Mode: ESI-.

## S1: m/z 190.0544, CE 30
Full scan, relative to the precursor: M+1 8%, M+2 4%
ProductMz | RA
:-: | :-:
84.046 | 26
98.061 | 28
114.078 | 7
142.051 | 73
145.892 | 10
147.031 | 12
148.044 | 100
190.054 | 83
Ion formula C7H12NO3S-; adduct and structure open. Likely class: Carboxylic acids and derivatives. Confidence 1.00. Elutes at 99 s.

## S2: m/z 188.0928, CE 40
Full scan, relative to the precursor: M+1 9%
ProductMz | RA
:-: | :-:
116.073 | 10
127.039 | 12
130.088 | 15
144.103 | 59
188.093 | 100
Likely formula C8H15NO4 ([M-H]-, ion C8H14NO4-). Likely class: Carboxylic acids and derivatives. Confidence 0.92. Elutes at 127 s.
Chance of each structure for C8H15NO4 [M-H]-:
- 1-carboxyethylvaline, CC(NC(C(=O)O)C(C)C)C(=O)O, p=28%
- 2-[butyl(carboxymethyl)amino]acetic acid, CCCCN(CC(=O)O)CC(=O)O, p=6%
- other, p=66%

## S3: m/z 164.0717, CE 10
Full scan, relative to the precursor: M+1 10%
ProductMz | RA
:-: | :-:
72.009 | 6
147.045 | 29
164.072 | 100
Phenylalanine, NC(Cc1ccccc1)C(=O)O or a close isomer (C9H11NO2, [M-H]-). Likely class: Carboxylic acids and derivatives. Confidence 0.96. Elutes at 131 s.
Chance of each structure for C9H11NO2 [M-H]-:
- Phenylalanine, NC(Cc1ccccc1)C(=O)O, p=48%
- other, p=52%

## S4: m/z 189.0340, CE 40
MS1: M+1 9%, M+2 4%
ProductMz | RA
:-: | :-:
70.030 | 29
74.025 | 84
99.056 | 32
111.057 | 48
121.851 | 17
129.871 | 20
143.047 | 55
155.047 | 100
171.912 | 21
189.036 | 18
Likely formula C6H10N2O3S ([M-H]-, ion C6H9N2O3S-). Likely class: Carboxylic acids and derivatives. Confidence 0.98. Elutes at 141 s.
Chance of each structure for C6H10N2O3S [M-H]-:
- 2-[[(4R)-1,3-thiazolidine-4-carbonyl]amino]acetic acid, O=C(O)CNC(=O)C1CSCN1 (in silico), p=23%
- other, p=77%

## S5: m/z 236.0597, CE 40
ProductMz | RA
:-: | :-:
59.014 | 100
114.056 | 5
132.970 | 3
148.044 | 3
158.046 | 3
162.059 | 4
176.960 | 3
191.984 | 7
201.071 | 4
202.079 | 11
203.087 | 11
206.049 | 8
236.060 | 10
Likely formula C8H15NO5S ([M-H]-, ion C8H14NO5S-). Likely class: Carboxylic acids and derivatives. Confidence 0.98. Elutes at 145 s.
Chance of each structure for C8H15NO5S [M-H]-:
- CSCCC(NC(=O)C(O)CO)C(=O)O (in silico), p=20%
- other, p=80%

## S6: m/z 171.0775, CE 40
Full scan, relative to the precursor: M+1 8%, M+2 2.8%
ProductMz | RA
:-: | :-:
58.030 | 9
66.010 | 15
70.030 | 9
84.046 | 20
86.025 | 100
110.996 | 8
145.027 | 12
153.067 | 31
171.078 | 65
Ion formula C7H11N2O3-; adduct and structure open. Confidence 0.98. Elutes at 147 s.

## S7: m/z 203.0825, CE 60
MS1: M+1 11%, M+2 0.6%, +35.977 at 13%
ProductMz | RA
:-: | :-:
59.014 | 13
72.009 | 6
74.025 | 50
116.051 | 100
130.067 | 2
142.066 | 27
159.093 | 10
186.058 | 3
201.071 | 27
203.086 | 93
Neutral formula C11H12N2O2 ([M-H]-); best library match Tryptophan, SMILES NC(Cc1c[nH]c2ccccc12)C(=O)O. (Organoheterocyclic compounds > Indoles and derivatives). Elutes at 153 s.

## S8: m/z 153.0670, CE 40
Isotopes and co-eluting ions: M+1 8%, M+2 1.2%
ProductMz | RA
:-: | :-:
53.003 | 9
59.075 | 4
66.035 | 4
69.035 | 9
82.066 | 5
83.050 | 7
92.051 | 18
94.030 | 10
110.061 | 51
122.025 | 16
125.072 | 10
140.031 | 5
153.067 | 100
Ion formula C7H9N2O2-; adduct and structure open. Confidence 1.00. Elutes at 153 s.

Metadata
Acquired on: Thermo Orbitrap Exploris 120
Preparation in this study: Cells extracted with cold 80% methanol, sonicated, dried under nitrogen and reconstituted. HILIC ( Atlantis Premier BEH Z-HILIC) on Orbitrap Exploris 120, negative ESI, m/z 70-1050, MS2 HCD.
Run type: pooled QC
Run details: material: Colon; chromatography: HILIC; Atlantis Premier BEH Z-HILIC Column (2.1 × 100 mm, 1.7 μm)
Project: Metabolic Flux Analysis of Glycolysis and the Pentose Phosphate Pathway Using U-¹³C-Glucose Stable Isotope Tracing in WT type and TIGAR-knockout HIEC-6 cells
